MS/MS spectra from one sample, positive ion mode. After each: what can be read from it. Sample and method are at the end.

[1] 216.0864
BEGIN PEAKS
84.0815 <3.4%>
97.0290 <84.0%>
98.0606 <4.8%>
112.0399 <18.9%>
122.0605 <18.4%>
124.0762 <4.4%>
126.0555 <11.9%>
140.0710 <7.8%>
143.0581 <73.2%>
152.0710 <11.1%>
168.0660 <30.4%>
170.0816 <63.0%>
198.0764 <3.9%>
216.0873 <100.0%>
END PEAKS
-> Ion formula C9H14NO5+; adduct and structure open. Eluted at 1.4 min.
Peak assignments: m/z 84.0815 C5H10N+; m/z 97.0290 C5H5O2+; m/z 98.0606 C5H8NO+; m/z 112.0399 C5H6NO2+; m/z 122.0605 C7H8NO+ (loss of C2H6O4); m/z 124.0762 C7H10NO+ (loss of C2H4O4); m/z 126.0555 C6H8NO2+ (loss of C3H6O3); m/z 140.0710 C7H10NO2+ (loss of C2H4O3); m/z 152.0710 C8H10NO2+ (loss of CH2O2 + H2O); m/z 168.0660 C8H10NO3+ (loss of CH4O2); m/z 170.0816 C8H12NO3+ (loss of CH2O2); m/z 198.0764 C9H12NO4+ (loss of H2O); m/z 216.0873 precursor

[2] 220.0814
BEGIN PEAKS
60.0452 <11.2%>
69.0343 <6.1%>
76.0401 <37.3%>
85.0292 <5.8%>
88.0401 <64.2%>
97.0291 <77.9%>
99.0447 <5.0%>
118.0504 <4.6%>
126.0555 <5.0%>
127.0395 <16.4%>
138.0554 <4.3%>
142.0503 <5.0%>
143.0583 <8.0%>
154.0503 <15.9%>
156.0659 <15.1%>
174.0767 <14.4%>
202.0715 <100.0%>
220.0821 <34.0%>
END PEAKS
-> Ion formula C8H14NO6+; adduct and structure open. Likely class: Carboxylic acids and derivatives. Eluted at 1.4 min.
Peak assignments: m/z 60.0452 C2H6NO+; m/z 69.0343 C4H5O+; m/z 76.0401 C2H6NO2+; m/z 85.0292 C4H5O2+; m/z 88.0401 C3H6NO2+; m/z 97.0291 C5H5O2+; m/z 99.0447 C5H7O2+; m/z 118.0504 C4H8NO3+; m/z 126.0555 C6H8NO2+ (loss of C2H6O4); m/z 127.0395 C6H7O3+ (loss of C2H7NO3); m/z 138.0554 C7H8NO2+ (loss of CH6O4); m/z 142.0503 C6H8NO3+ (loss of C2H6O3); m/z 154.0503 C7H8NO3+ (loss of CH6O3); m/z 156.0659 C7H10NO3+ (loss of CH2O2 + H2O); m/z 174.0767 C7H12NO4+ (loss of CH2O2); m/z 202.0715 C8H12NO5+ (loss of H2O); m/z 220.0821 precursor

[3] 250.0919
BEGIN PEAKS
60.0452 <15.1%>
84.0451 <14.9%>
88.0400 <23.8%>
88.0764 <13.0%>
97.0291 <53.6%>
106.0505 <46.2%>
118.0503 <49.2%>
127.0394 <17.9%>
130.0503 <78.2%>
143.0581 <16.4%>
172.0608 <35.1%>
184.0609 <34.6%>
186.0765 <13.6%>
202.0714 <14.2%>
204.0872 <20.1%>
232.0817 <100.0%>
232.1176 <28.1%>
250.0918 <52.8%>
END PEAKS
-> Ion formula C9H16NO7+; adduct and structure open. Eluted at 1.4 min.
Possible structures for C9H17NO8 [M+H-H2O]+ (probability): N-(1-Deoxy-1-fructosyl)serine, O=C(O)C(CO)NCC1(O)OC(CO)C(O)C1O (0.06); O=C(O)C(CO)NCC(=O)C(O)C(O)C(O)CO (0.05); O=C(O)C(CO)NCC1(O)OCC(O)C(O)C1O (0.05); O=CC(NC(CO)C(=O)O)C(O)C(O)C(O)CO (in silico) (0.03); something else (0.81)
Peak assignments: m/z 60.0452 C2H6NO+; m/z 84.0451 C4H6NO+; m/z 88.0400 C3H6NO2+; m/z 88.0764 C4H10NO+; m/z 97.0291 C5H5O2+; m/z 106.0505 C3H8NO3+; m/z 118.0503 C4H8NO3+; m/z 127.0394 C6H7O3+; m/z 130.0503 C5H8NO3+; m/z 172.0608 C7H10NO4+ (loss of C2H6O3); m/z 184.0609 C8H10NO4+ (loss of CH6O3); m/z 186.0765 C8H12NO4+ (loss of CH2O2 + H2O); m/z 202.0714 C8H12NO5+ (loss of CH4O2); m/z 204.0872 C8H14NO5+ (loss of CH2O2); m/z 232.0817 C9H14NO6+ (loss of H2O); m/z 250.0918 precursor

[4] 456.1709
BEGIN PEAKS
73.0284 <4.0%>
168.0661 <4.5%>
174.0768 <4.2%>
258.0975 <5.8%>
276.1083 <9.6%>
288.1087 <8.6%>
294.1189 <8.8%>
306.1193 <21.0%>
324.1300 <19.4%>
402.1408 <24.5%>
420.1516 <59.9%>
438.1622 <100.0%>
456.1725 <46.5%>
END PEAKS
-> Ion formula C17H30NO13+; adduct and structure open. Eluted at 1.4 min.
Peak assignments: m/z 73.0284 C3H5O2+; m/z 168.0661 C8H10NO3+; m/z 174.0768 C7H12NO4+; m/z 258.0975 C11H16NO6+; m/z 276.1083 C11H18NO7+; m/z 288.1087 C12H18NO7+; m/z 294.1189 C11H20NO8+; m/z 306.1193 C12H20NO8+; m/z 324.1300 C12H22NO9+; m/z 402.1408 C17H24NO10+ (loss of 3 H2O); m/z 420.1516 C17H26NO11+ (loss of 2 H2O); m/z 438.1622 C17H28NO12+ (loss of H2O); m/z 456.1725 precursor

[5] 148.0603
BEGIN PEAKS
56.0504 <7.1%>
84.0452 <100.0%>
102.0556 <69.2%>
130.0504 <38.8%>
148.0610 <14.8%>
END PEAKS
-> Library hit: glutamic acid; C5H9NO4; [M+H]+; NC(CCC(=O)O)C(=O)O. Belongs to Organic acids and derivatives > Carboxylic acids and derivatives. Eluted at 1.4 min.
Peak assignments: m/z 56.0504 C3H6N+ (loss of C2H4O4); m/z 84.0452 C4H6NO+ (loss of CH2O2 + H2O); m/z 102.0556 C4H8NO2+ (loss of CH2O2); m/z 130.0504 C5H8NO3+ (loss of H2O); m/z 148.0610 precursor

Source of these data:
Source given for the study: cereal vinegar sediment (food)
Acquired on: Q Exactive HF-X
Preparation in this study: 100 mg sediment extracted with 80% methanol containing 2-chlorophenylalanine, bead grinding, ultrasonication, centrifugation, 0.22 um filtration. Vanquish UHPLC, HSS T3 column, Q Exactive HF-X, positive mode, DDA HCD.
Method: positive mode, HSS T3, Q Exactive HF-X
Material: cereal vinegar sediment
Extract: 80% methanol
Study: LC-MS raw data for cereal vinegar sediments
Keywords: cereal vinegar sediment, LC-MS
